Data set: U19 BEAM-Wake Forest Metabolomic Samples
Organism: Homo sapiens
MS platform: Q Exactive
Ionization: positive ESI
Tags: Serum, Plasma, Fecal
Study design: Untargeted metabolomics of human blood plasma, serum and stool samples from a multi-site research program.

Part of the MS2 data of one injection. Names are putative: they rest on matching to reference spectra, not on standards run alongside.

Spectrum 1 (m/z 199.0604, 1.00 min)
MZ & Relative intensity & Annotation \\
85.028 & 293 & C4H5O2+ \\
95.049 & 414 & C6H7O+ \\
123.044 & 211 & C7H7O2+ \\
126.092 & 125 &  \\
127.039 & 159 & C6H7O3+ \\
128.951 & 245 &  \\
135.946 & 116 &  \\
136.076 & 113 &  \\
140.047 & 999 & C7H8O3+• \\
154.086 & 642 &  \\
155.070 & 320 & C8H11O3+ \\
164.071 & 153 &  \\
182.045 & 163 &  \\
182.081 & 112 &  \\
Annotation: Ion C9H11O5+, likely [M+H]+ of C9H10O5; structure open.
Ranked candidates for C9H10O5 [M+H]+: Syringic acid, COc1cc(C(=O)O)cc(OC)c1O, p=0.09 | 3-Hydroxy-4,5-dimethoxybenzoic acid, COc1cc(C(=O)O)cc(O)c1OC, p=0.07 | other, p=0.84

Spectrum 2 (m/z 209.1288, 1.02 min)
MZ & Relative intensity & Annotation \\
70.065 & 101 & C4H8N+ \\
87.044 & 236 & C4H7O2+ \\
96.044 & 770 & C5H6NO+ \\
105.034 & 371 & C7H5O+ \\
120.081 & 98 & C8H10N+ \\
137.060 & 138 & C8H9O2+ \\
149.060 & 636 & C9H9O2+ \\
155.107 & 353 & C9H15O2+ \\
164.071 & 128 & C9H10NO2+ \\
168.066 & 95 &  \\
175.097 & 95 &  \\
187.917 & 105 &  \\
192.102 & 159 & C11H14NO2+ \\
209.129 & 999 & C11H17N2O2+ (precursor) \\
Annotation: Ion formula C11H17N2O2+; adduct and structure open.

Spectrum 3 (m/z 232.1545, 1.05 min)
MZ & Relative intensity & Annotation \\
72.081 & 689 &  \\
74.060 & 417 &  \\
86.096 & 999 &  \\
95.049 & 559 & C6H7O+ \\
97.065 & 594 & C6H9O+ \\
109.065 & 388 & C7H9O+ \\
151.075 & 449 & C9H11O2+ \\
153.091 & 581 & C9H13O2+ \\
169.086 & 351 & C9H13O3+ \\
186.022 & 353 &  \\
191.935 & 328 &  \\
197.081 & 345 &  \\
199.097 & 617 &  \\
215.091 & 414 &  \\
Annotation: Ion formula C11H22NO4+; adduct and structure open.

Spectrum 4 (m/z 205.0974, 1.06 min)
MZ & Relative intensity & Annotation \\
118.065 & 75 & C8H8N+ \\
132.081 & 41 & C9H10N+ \\
144.081 & 124 & C10H10N+ \\
145.084 & 15 &  \\
146.060 & 784 & C9H8NO+ \\
147.064 & 79 &  \\
159.092 & 80 & C10H11N2+ \\
170.060 & 32 & C11H8NO+ \\
188.071 & 999 & C11H10NO2+ \\
189.074 & 131 &  \\
205.097 & 15 & C11H13N2O2+ (precursor) \\
Annotation: C11H12N2O2, seen as [M+H]+. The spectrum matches Tryptophan, NC(Cc1c[nH]c2ccccc12)C(=O)O (MSI level 2). The spectrum does not separate it from O=C(O)CNCc1c[nH]c2ccccc12. Belongs to Organoheterocyclic compounds > Indoles and derivatives.

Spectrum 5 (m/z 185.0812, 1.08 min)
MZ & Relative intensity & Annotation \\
81.070 & 262 & C6H9+ \\
85.029 & 310 & C4H5O2+ \\
85.065 & 816 & C5H9O+ \\
93.070 & 265 & C7H9+ \\
107.086 & 435 & C8H11+ \\
109.065 & 671 & C7H9O+ \\
121.065 & 274 & C8H9O+ \\
123.081 & 273 & C8H11O+ \\
125.060 & 873 & C7H9O2+ \\
139.076 & 999 & C8H11O2+ \\
151.075 & 342 &  \\
167.070 & 732 & C9H11O3+ \\
167.107 & 398 &  \\
169.097 & 276 &  \\
Annotation: C9H13O4+ fits the precursor and fragments; [M+H]+ of C9H12O4. Structure not assigned.

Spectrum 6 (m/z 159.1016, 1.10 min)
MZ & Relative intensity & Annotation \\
55.935 & 82 &  \\
72.937 & 85 &  \\
81.070 & 150 & C6H9+ \\
90.948 & 66 &  \\
95.086 & 78 & C7H11+ \\
97.065 & 999 & C6H9O+ \\
98.068 & 75 &  \\
99.080 & 99 & C6H11O+ \\
113.964 & 565 &  \\
114.092 & 58 &  \\
123.081 & 69 & C8H11O+ \\
128.951 & 121 &  \\
131.975 & 113 &  \\
141.091 & 415 & C8H13O2+ \\
Annotation: Ion C8H15O3+, likely [M+H]+ of C8H14O3; structure open.

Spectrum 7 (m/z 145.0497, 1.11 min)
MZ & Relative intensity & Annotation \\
69.034 & 100 & C4H5O+ \\
71.049 & 292 & C4H7O+ \\
72.053 & 79 &  \\
81.034 & 149 & C5H5O+ \\
84.960 & 143 &  \\
85.028 & 279 & C4H5O2+ \\
98.060 & 95 &  \\
99.044 & 999 & C5H7O2+ \\
100.112 & 301 &  \\
118.065 & 202 &  \\
121.966 & 132 &  \\
122.019 & 190 &  \\
127.039 & 251 & C6H7O3+ \\
145.050 & 179 & C6H9O4+ (precursor) \\
Annotation: Ion formula C6H9O4+; adduct and structure open.

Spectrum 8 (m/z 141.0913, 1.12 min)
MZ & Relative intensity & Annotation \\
55.018 & 71 & C3H3O+ \\
56.943 & 50 &  \\
71.049 & 41 & C4H7O+ \\
72.937 & 101 &  \\
81.070 & 24 &  \\
85.065 & 21 &  \\
90.948 & 51 &  \\
95.086 & 25 &  \\
97.065 & 999 & C6H9O+ \\
98.068 & 68 &  \\
107.086 & 23 &  \\
113.964 & 339 &  \\
131.974 & 55 &  \\
141.091 & 41 & C8H13O2+ (precursor) \\
Annotation: Ion formula C8H13O2+; adduct and structure open.
Ranked candidates for C8H12O2 [M+H]+: ethenyl hex-2-enoate, C=COC(=O)C=CCCC, p=0.23 | 6-ethenoxyhex-1-en-3-one, C=COCCCC(=O)C=C, p=0.07 | CCCC=CC(=O)CC=O (in silico), p=0.05 | 5-oxooct-6-enal, CC=CC(=O)CCCC=O, p=0.04 | ethenyl 4-methylpent-2-enoate, C=COC(=O)C=CC(C)C, p=0.04 | other, p=0.57

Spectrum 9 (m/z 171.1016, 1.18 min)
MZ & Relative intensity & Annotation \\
79.054 & 160 & C6H7+ \\
81.070 & 150 & C6H9+ \\
97.065 & 248 & C6H9O+ \\
100.112 & 238 &  \\
107.086 & 670 & C8H11+ \\
109.065 & 154 & C7H9O+ \\
109.101 & 180 & C8H13+ \\
111.044 & 200 & C6H7O2+ \\
125.060 & 999 & C7H9O2+ \\
125.096 & 339 & C8H13O+ \\
130.967 & 339 &  \\
148.977 & 332 &  \\
153.091 & 404 & C9H13O2+ \\
154.086 & 212 &  \\
Annotation: Ion formula C9H15O3+; adduct and structure open.

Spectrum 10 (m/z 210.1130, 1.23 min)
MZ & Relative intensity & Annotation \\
62.060 & 860 & C2H8NO+ \\
87.044 & 233 & C4H7O2+ \\
105.034 & 592 & C7H5O+ \\
107.049 & 662 & C7H7O+ \\
113.964 & 121 &  \\
149.060 & 999 & C9H9O2+ \\
169.061 & 381 &  \\
170.914 & 122 &  \\
187.008 & 145 &  \\
188.925 & 100 &  \\
193.931 & 250 &  \\
194.045 & 203 &  \\
197.056 & 949 &  \\
210.113 & 358 & C11H16NO3+ (precursor) \\
Annotation: Ion formula C11H16NO3+; adduct and structure open.
Ranked candidates for C11H15NO3 [M+H]+: NCCOC(=O)CCc1ccccc1O, p=0.06 | N-(2-hydroxyethyl)-3-(4-hydroxyphenyl)propanamide, O=C(CCc1ccc(O)cc1)NCCO, p=0.05 | N-(2-hydroxyethyl)-3-(2-hydroxyphenyl)propanamide, O=C(CCc1ccccc1O)NCCO, p=0.04 | other, p=0.85

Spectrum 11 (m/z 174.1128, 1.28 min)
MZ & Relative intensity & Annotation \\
69.070 & 115 & C5H9+ \\
86.060 & 176 &  \\
87.044 & 135 & C4H7O2+ \\
95.085 & 97 & C7H11+ \\
97.065 & 999 & C6H9O+ \\
106.992 & 88 &  \\
111.081 & 146 & C7H11O+ \\
114.091 & 150 &  \\
123.081 & 93 &  \\
125.003 & 105 &  \\
139.076 & 202 & C8H11O2+ \\
141.091 & 302 &  \\
156.102 & 76 & C8H14NO2+ \\
157.086 & 100 & C8H13O3+ \\
Annotation: Ion C8H16NO3+, likely [M+NH4]+ of C8H12O3; structure open.

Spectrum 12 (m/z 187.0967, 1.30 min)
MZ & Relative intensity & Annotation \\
55.935 & 643 &  \\
81.070 & 456 & C6H9+ \\
85.028 & 427 & C4H5O2+ \\
95.085 & 493 & C7H11+ \\
105.935 & 435 &  \\
123.081 & 845 & C8H11O+ \\
128.951 & 450 &  \\
133.065 & 356 & C9H9O+ \\
141.055 & 816 & C7H9O3+ \\
141.091 & 435 & C8H13O2+ \\
151.076 & 999 & C9H11O2+ \\
153.091 & 364 &  \\
163.940 & 743 &  \\
169.086 & 603 & C9H13O3+ \\
Annotation: Best formula C9H14O4 as [M+H]+; not identified further.

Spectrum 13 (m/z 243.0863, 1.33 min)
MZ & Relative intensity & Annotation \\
95.049 & 128 & C6H7O+ \\
109.065 & 117 & C7H9O+ \\
123.044 & 160 & C7H7O2+ \\
133.029 & 137 & C8H5O2+ \\
137.060 & 176 & C8H9O2+ \\
140.047 & 614 & C7H8O3+• \\
155.070 & 999 & C8H11O3+ \\
165.055 & 191 & C9H9O3+ \\
180.102 & 124 &  \\
181.050 & 620 & C9H9O4+ \\
193.050 & 210 & C10H9O4+ \\
195.065 & 115 & C10H11O4+ \\
207.065 & 270 & C11H11O4+ \\
225.076 & 141 & C11H13O5+ \\
Annotation: Ion C11H15O6+, likely [M+H]+ of C11H14O6; structure open. Likely class: Organooxygen compounds.
Ranked candidates for C11H14O6 [M+H]+: 2,3-dihydroxy-1-(4-hydroxy-3,5-dimethoxyphenyl)propan-1-one, COc1cc(C(=O)C(O)CO)cc(OC)c1O, p=0.48 | methyl 2-hydroxy-2-(4-hydroxy-3,5-dimethoxyphenyl)acetate, COC(=O)C(O)c1cc(OC)c(O)c(OC)c1, p=0.04 | other, p=0.48

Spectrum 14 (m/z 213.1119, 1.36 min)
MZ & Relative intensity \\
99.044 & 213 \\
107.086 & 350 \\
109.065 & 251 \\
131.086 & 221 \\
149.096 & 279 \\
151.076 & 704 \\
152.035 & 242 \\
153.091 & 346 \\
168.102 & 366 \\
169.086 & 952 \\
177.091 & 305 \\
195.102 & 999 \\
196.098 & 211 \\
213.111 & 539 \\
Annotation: No confident match or formula.

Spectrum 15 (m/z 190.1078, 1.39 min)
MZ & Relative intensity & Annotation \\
81.070 & 189 & C6H9+ \\
93.070 & 51 & C7H9+ \\
105.963 & 37 &  \\
109.065 & 195 & C7H9O+ \\
111.044 & 98 & C6H7O2+ \\
127.076 & 168 & C7H11O2+ \\
130.065 & 39 &  \\
137.060 & 999 & C8H9O2+ \\
138.063 & 77 &  \\
155.070 & 452 & C8H11O3+ \\
156.074 & 51 &  \\
167.977 & 32 &  \\
173.081 & 753 & C8H13O4+ \\
174.084 & 72 &  \\
Annotation: Ion formula C8H16NO4+; adduct and structure open.

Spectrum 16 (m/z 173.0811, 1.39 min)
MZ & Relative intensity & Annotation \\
67.055 & 150 & C5H7+ \\
81.070 & 609 & C6H9+ \\
93.070 & 166 & C7H9+ \\
95.049 & 233 & C6H7O+ \\
95.085 & 151 & C7H11+ \\
97.065 & 706 & C6H9O+ \\
99.044 & 149 & C5H7O2+ \\
109.065 & 706 & C7H9O+ \\
111.044 & 257 & C6H7O2+ \\
127.076 & 339 & C7H11O2+ \\
137.060 & 999 & C8H9O2+ \\
155.070 & 235 & C8H11O3+ \\
155.107 & 346 &  \\
173.081 & 118 & C8H13O4+ (precursor) \\
Annotation: Ion formula C8H13O4+; adduct and structure open.

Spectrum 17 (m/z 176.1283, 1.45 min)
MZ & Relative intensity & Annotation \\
81.070 & 133 & C6H9+ \\
85.028 & 44 & C4H5O2+ \\
95.085 & 142 & C7H11+ \\
97.065 & 187 & C6H9O+ \\
99.080 & 31 &  \\
106.992 & 42 &  \\
123.081 & 270 & C8H11O+ \\
125.003 & 48 &  \\
128.951 & 104 &  \\
135.946 & 38 &  \\
141.091 & 999 & C8H13O2+ \\
142.094 & 98 &  \\
146.962 & 29 &  \\
159.102 & 30 &  \\
Annotation: Ion C8H18NO3+, likely [M+NH4]+ of C8H14O3; structure open.
Ranked candidates for C8H14O3 [M+NH4]+: 5-ethyl-5-[(1R)-1-hydroxyethyl]oxolan-2-one, CCC1(C(C)O)CCC(=O)O1, p=0.05 | 4-ethyl-5-oxohexanoic acid, CCC(CCC(=O)O)C(C)=O, p=0.05 | 6-(1-hydroxyethyl)-5-methyloxan-2-one, CC(O)C1OC(=O)CCC1C, p=0.04 | other, p=0.86

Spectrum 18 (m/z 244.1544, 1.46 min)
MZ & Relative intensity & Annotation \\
86.096 & 622 &  \\
95.049 & 999 & C6H7O+ \\
99.044 & 420 & C5H7O2+ \\
109.065 & 546 & C7H9O+ \\
121.101 & 321 & C9H13+ \\
123.081 & 352 & C8H11O+ \\
149.096 & 555 & C10H13O+ \\
149.107 & 676 &  \\
151.076 & 650 & C9H11O2+ \\
153.091 & 609 & C9H13O2+ \\
163.075 & 300 & C10H11O2+ \\
193.086 & 308 &  \\
200.129 & 466 & C10H18NO3+ \\
226.107 & 291 &  \\
Annotation: Ion formula C12H22NO4+; adduct and structure open.

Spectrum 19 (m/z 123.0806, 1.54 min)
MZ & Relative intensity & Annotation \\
67.055 & 376 & C5H7+ \\
69.034 & 143 & C4H5O+ \\
79.018 & 278 & C5H3O+ \\
79.054 & 393 & C6H7+ \\
80.050 & 204 &  \\
81.070 & 483 & C6H9+ \\
95.049 & 254 & C6H7O+ \\
95.086 & 549 & C7H11+ \\
96.044 & 405 &  \\
97.065 & 118 & C6H9O+ \\
100.024 & 169 &  \\
105.070 & 125 & C8H9+ \\
112.039 & 262 &  \\
123.081 & 999 & C8H11O+ (precursor) \\
Annotation: Ion formula C8H11O+; adduct and structure open.

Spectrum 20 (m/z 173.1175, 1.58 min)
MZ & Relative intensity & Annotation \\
81.070 & 200 & C6H9+ \\
83.049 & 212 & C5H7O+ \\
85.065 & 211 & C5H9O+ \\
87.044 & 180 & C4H7O2+ \\
95.086 & 396 & C7H11+ \\
97.065 & 999 & C6H9O+ \\
99.044 & 410 & C5H7O2+ \\
109.065 & 233 & C7H9O+ \\
126.092 & 241 &  \\
127.076 & 428 & C7H11O2+ \\
137.060 & 183 &  \\
137.097 & 175 & C9H13O+ \\
149.940 & 209 &  \\
155.107 & 926 & C9H15O2+ \\
Annotation: Ion formula C9H17O3+; adduct and structure open.

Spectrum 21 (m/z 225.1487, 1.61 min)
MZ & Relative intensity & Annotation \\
95.049 & 466 & C6H7O+ \\
99.044 & 882 & C5H7O2+ \\
107.086 & 528 & C8H11+ \\
109.065 & 452 & C7H9O+ \\
111.081 & 709 & C7H11O+ \\
113.964 & 493 &  \\
119.086 & 550 & C9H11+ \\
121.101 & 705 & C9H13+ \\
123.081 & 899 & C8H11O+ \\
143.107 & 560 & C8H15O2+ \\
149.096 & 999 & C10H13O+ \\
161.132 & 739 & C12H17+ \\
207.100 & 460 &  \\
207.138 & 638 & C13H19O2+ \\
Annotation: Formula only (level 4): ion C13H21O3+; adduct uncertain.

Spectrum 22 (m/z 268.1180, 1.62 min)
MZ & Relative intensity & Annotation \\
69.070 & 80 & C5H9+ \\
70.065 & 213 & C4H8N+ \\
84.081 & 125 & C5H10N+ \\
86.060 & 999 & C4H8NO+ \\
87.044 & 75 & C4H7O2+ \\
96.045 & 280 & C5H6NO+ \\
104.071 & 281 & C4H10NO2+ \\
120.066 & 81 & C4H10NO3+ \\
120.081 & 146 & C8H10N+ \\
123.044 & 535 & C7H7O2+ \\
160.076 & 92 & C10H10NO+ \\
165.055 & 420 & C9H9O3+ \\
224.092 & 83 & C11H14NO4+ \\
268.118 & 223 & C13H18NO5+ (precursor) \\
Annotation: Ion formula C13H18NO5+; adduct and structure open. Likely class: Carboxylic acids and derivatives.

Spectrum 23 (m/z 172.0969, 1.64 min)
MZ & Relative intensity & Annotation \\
81.070 & 136 & C6H9+ \\
83.049 & 107 & C5H7O+ \\
95.086 & 134 & C7H11+ \\
97.065 & 282 & C6H9O+ \\
99.044 & 118 & C5H7O2+ \\
100.112 & 226 & C6H14N+ \\
111.044 & 111 & C6H7O2+ \\
126.092 & 999 & C7H12NO+ \\
127.076 & 234 & C7H11O2+ \\
130.967 & 381 &  \\
148.977 & 355 &  \\
154.086 & 235 & C8H12NO2+ \\
155.107 & 299 &  \\
172.097 & 153 & C8H14NO3+ (precursor) \\
Annotation: Ion formula C8H14NO3+; adduct and structure open.

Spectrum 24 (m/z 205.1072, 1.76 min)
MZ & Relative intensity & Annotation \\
58.066 & 132 &  \\
79.054 & 64 & C6H7+ \\
81.070 & 135 & C6H9+ \\
95.085 & 239 & C7H11+ \\
105.070 & 91 & C8H9+ \\
123.081 & 999 & C8H11O+ \\
124.084 & 86 &  \\
141.091 & 154 & C8H13O2+ \\
149.096 & 50 &  \\
151.075 & 591 & C9H11O2+ \\
152.079 & 62 &  \\
161.060 & 35 &  \\
169.086 & 331 & C9H13O3+ \\
187.097 & 208 & C9H15O4+ \\
Annotation: Ion C9H17O5+, likely [M+H]+ of C9H16O5; structure open.

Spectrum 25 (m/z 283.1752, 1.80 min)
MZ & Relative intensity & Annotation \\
57.070 & 38 &  \\
69.070 & 37 &  \\
71.086 & 28 &  \\
81.070 & 36 &  \\
87.044 & 32 & C4H7O2+ \\
89.060 & 999 & C4H9O2+ \\
90.063 & 42 &  \\
110.071 & 25 &  \\
133.086 & 426 & C6H13O3+ \\
134.090 & 29 &  \\
135.117 & 26 &  \\
177.112 & 61 & C8H17O4+ \\
239.149 & 36 & C10H23O6+ \\
283.177 & 87 & C12H27O7+ (precursor) \\
Annotation: Tentative: Hexaethylene glycol (C12H26O7, [M+H]+), OCCOCCOCCOCCOCCOCCO, or a close isomer. Belongs to Organic oxygen compounds / Organooxygen compounds.

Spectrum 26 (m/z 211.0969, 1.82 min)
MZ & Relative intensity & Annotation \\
87.044 & 107 & C4H7O2+ \\
89.060 & 112 & C4H9O2+ \\
93.070 & 75 & C7H9+ \\
105.034 & 576 & C7H5O+ \\
113.964 & 109 &  \\
125.071 & 76 &  \\
149.060 & 999 & C9H9O2+ \\
150.063 & 104 &  \\
167.070 & 668 & C9H11O3+ \\
168.074 & 71 &  \\
170.914 & 150 &  \\
187.917 & 106 &  \\
188.925 & 100 &  \\
193.930 & 365 &  \\
Annotation: Ion C11H15O4+, likely [M+H]+ of C11H14O4; structure open.
Ranked candidates for C11H14O4 [M+H]+: 2-(2-Hydroxyethoxy)ethyl benzoate, O=C(OCCOCCO)c1ccccc1, p=0.17 | other, p=0.83

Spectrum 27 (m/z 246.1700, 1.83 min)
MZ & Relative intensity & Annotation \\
69.070 & 53 & C5H9+ \\
86.096 & 999 & C5H12N+ \\
87.100 & 106 &  \\
124.087 & 18 &  \\
132.102 & 34 &  \\
156.081 & 116 &  \\
165.091 & 37 &  \\
170.060 & 14 &  \\
174.092 & 20 &  \\
183.102 & 83 & C10H15O3+ \\
188.071 & 17 &  \\
224.928 & 14 &  \\
230.048 & 20 &  \\
230.081 & 30 &  \\
Annotation: Ion formula C12H24NO4+; adduct and structure open. Likely class: Carboxylic acids and derivatives.

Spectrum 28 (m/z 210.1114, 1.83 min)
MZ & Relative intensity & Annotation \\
87.044 & 152 & C4H7O2+ \\
99.044 & 70 & C5H7O2+ \\
105.034 & 505 & C7H5O+ \\
113.964 & 70 &  \\
123.081 & 102 & C8H11O+ \\
125.071 & 68 &  \\
149.060 & 999 & C9H9O2+ \\
167.070 & 539 & C9H11O3+ \\
187.917 & 90 &  \\
193.085 & 117 &  \\
193.098 & 90 &  \\
193.134 & 117 &  \\
193.930 & 206 &  \\
210.113 & 251 & C11H16NO3+ (precursor) \\
Annotation: Ion formula C11H16NO3+; adduct and structure open.

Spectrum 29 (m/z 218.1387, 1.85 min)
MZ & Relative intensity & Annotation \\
95.086 & 34 &  \\
99.044 & 317 & C5H7O2+ \\
119.086 & 36 &  \\
123.081 & 87 & C8H11O+ \\
125.060 & 46 & C7H9O2+ \\
127.076 & 70 & C7H11O2+ \\
137.096 & 83 & C9H13O+ \\
141.091 & 52 & C8H13O2+ \\
155.107 & 131 & C9H15O2+ \\
165.091 & 277 & C10H13O2+ \\
166.094 & 34 &  \\
183.066 & 68 &  \\
183.102 & 999 & C10H15O3+ \\
184.105 & 122 &  \\
Annotation: Ion C10H20NO4+, likely [M+NH4]+ of C10H16O4; structure open.
Ranked candidates for C10H16O4 [M+NH4]+: 6,9-dioxo-decanoic acid, CC(=O)CCC(=O)CCCCC(=O)O, p=0.18 | other, p=0.82

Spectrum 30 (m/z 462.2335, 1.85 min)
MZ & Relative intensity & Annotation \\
122.072 & 77 &  \\
135.081 & 121 & C9H11O+ \\
161.096 & 69 & C11H13O+ \\
165.091 & 85 & C10H13O2+ \\
175.076 & 165 & C11H11O2+ \\
175.112 & 96 & C12H15O+ \\
187.112 & 81 & C13H15O+ \\
201.128 & 101 & C14H17O+ \\
203.107 & 146 & C13H15O2+ \\
217.122 & 87 & C14H17O2+ \\
229.122 & 86 & C15H17O2+ \\
247.133 & 392 & C15H19O3+ \\
265.143 & 999 & C15H21O4+ \\
266.147 & 186 &  \\
Annotation: Ion C21H36NO10+, likely [M+NH4]+ of C21H32O10; structure open. Likely class: Prenol lipids.
Ranked candidates for C21H32O10 [M+NH4]+: dihydrophaseic acid 4-O-glucoside, CC(C=CC1(O)C2(C)COC1(C)CC(OC1OC(CO)C(O)C(O)C1O)C2)=CC(=O)O, p=0.27 | CC1C2(OC3OC(CO)C(O)C(O)C3O)CC34CC(=O)OC3(CC(O)C4C)C1(C)CO2, p=0.05 | other, p=0.68

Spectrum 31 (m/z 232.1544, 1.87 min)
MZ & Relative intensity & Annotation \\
71.049 & 55 & C4H7O+ \\
86.096 & 65 &  \\
95.049 & 55 & C6H7O+ \\
100.076 & 59 &  \\
107.049 & 56 & C7H7O+ \\
133.101 & 57 & C10H13+ \\
161.096 & 186 & C11H13O+ \\
168.102 & 64 & C9H14NO2+ \\
179.107 & 999 & C11H15O2+ \\
180.110 & 113 &  \\
181.086 & 68 &  \\
196.097 & 59 &  \\
197.118 & 230 & C11H17O3+ \\
199.097 & 54 &  \\
Annotation: Ion C11H22NO4+, likely [M+NH4]+ of C11H18O4; structure open.

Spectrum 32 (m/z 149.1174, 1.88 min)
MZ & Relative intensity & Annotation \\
59.050 & 219 & C3H7O+ \\
73.065 & 999 & C4H9O+ \\
74.068 & 42 &  \\
87.044 & 37 &  \\
89.060 & 40 & C4H9O2+ \\
100.024 & 75 &  \\
105.034 & 143 &  \\
107.951 & 37 &  \\
109.065 & 69 &  \\
110.009 & 65 &  \\
121.029 & 37 &  \\
123.081 & 73 &  \\
128.020 & 193 &  \\
130.967 & 71 &  \\
Annotation: Ion C7H17O3+, likely [M+H]+ of C7H16O3; structure open. Likely class: Organooxygen compounds.

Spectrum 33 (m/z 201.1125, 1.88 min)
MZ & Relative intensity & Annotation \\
95.086 & 310 & C7H11+ \\
97.065 & 234 & C6H9O+ \\
99.044 & 999 & C5H7O2+ \\
119.086 & 236 & C9H11+ \\
123.081 & 310 & C8H11O+ \\
125.060 & 395 & C7H9O2+ \\
127.076 & 231 & C7H11O2+ \\
131.975 & 484 &  \\
137.096 & 408 & C9H13O+ \\
139.076 & 546 & C8H11O2+ \\
155.107 & 330 & C9H15O2+ \\
165.091 & 524 & C10H13O2+ \\
167.070 & 613 & C9H11O3+ \\
183.102 & 745 & C10H15O3+ \\
Annotation: The ion is best explained as C10H17O4+.
